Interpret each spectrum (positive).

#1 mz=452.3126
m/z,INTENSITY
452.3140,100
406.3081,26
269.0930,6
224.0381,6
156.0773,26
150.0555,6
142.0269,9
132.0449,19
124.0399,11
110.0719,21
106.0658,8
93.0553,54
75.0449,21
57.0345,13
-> Assigned ions: 156.0773 C6H10N3O2+, 93.0553 C3H9O3+. Ion C24H42N3O5+, likely [M+H]+ of C24H41N3O5; structure open. Confidence 0.78. RT 725 s.
Ranked candidates for C24H41N3O5 [M+H]+: 13% O=C(O)CCCCCCCCCCCCCCCCC(=O)NC(Cc1cnc[nH]1)C(=O)O (in silico); 4% O=C(CCCCCCCC1OC1CCCCCCCCO)NC(Cc1cnc[nH]1)C(=O)O (in silico); 83% other

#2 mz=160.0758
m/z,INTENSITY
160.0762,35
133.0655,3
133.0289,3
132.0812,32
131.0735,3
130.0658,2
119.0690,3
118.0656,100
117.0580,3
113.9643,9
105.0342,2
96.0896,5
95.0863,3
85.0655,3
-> Fragment formulas: 132.0812 C9H10N+, 118.0656 C8H8N+. Composition C10H10NO+; not identified further. Class: Indoles and derivatives. May be an in-source fragment. Confidence 1.00. RT 723 s.

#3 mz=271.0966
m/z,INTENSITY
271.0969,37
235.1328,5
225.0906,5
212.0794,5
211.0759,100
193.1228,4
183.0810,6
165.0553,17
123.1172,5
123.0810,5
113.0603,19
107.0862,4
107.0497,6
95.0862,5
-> Main product ions: 211.0759 C14H11O2+, 183.0810 C13H11O+, 165.0553 C9H9O3+, 113.0603 C6H9O2+. Best ion formula, uncertain: C16H15O4+. Confidence 0.63. RT 723 s.

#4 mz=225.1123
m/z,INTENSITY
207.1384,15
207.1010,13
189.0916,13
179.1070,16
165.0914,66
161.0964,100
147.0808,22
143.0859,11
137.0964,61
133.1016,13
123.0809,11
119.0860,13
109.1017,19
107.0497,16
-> Peaks explained: 165.0914 C10H13O2+, 161.0964 C11H13O+, 147.0808 C10H11O+, 137.0964 C9H13O+. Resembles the [M+H]+ spectrum of Hydroxyphenyllactic acid (O=C(O)C(O)Cc1ccc(O)cc1, m/z 183.0652); the precursor differs by +C3H6. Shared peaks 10, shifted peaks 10. So [M+H]+ of C12H16O4. The link is tentative. RT 726 s.

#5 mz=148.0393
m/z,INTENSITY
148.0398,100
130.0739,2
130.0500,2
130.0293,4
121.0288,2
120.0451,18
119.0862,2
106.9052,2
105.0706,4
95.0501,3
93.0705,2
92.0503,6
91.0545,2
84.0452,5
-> Fragments: 121.0288 C7H5O2+, 120.0451 C7H6NO+, 92.0503 C6H6N+. Composition C8H6NO2+; not identified further. Confidence 0.94. RT 725 s.

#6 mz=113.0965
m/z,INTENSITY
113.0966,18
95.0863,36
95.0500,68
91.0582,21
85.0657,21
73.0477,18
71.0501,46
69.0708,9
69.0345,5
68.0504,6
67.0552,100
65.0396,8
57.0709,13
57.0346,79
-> Fragment formulas: 71.0501 C4H7O+, 67.0552 C5H7+, 57.0346 C3H5O+. Composition C7H13O+; not identified further. Confidence 1.00. RT 721 s.

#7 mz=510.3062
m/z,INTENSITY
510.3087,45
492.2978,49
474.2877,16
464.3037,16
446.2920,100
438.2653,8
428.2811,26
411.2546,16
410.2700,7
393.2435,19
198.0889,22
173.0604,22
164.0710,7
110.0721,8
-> Fragment formulas: 492.2978 C27H42NO7+, 464.3037 C26H42NO6+, 446.2920 C26H40NO5+, 428.2811 C26H38NO4+, 393.2435 C26H33O3+, 173.0604 C11H9O2+. Precursor ion composition C27H44NO8+; no structure assigned. RT 725 s.

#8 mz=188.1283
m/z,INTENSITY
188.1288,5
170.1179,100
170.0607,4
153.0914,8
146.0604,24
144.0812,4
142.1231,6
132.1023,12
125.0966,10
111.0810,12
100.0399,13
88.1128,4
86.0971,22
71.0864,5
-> Fragment formulas: 170.1179 C9H16NO2+, 132.1023 C6H14NO2+, 125.0966 C8H13O+, 111.0810 C7H11O+, 100.0399 C4H6NO2+, 86.0971 C5H12N+. Ion C9H18NO3+, likely [M+H]+ of C9H17NO3; structure open. Class: Fatty Acyls. Confidence 0.94. RT 724 s.
Ranked candidates for C9H17NO3 [M+H]+: 41% 4-oxo-4-(pentylamino)butanoic acid, CCCCCNC(=O)CCC(=O)O; 59% other

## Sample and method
Source: Mus musculus
Instrument: Q-Exactive
Study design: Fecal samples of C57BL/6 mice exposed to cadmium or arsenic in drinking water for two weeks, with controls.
Strain: C57BL/6
Medium: drinking water
Material: feces
Time: 2 weeks exposure
Method: nanoLC Q-Exactive positive DDA
Study: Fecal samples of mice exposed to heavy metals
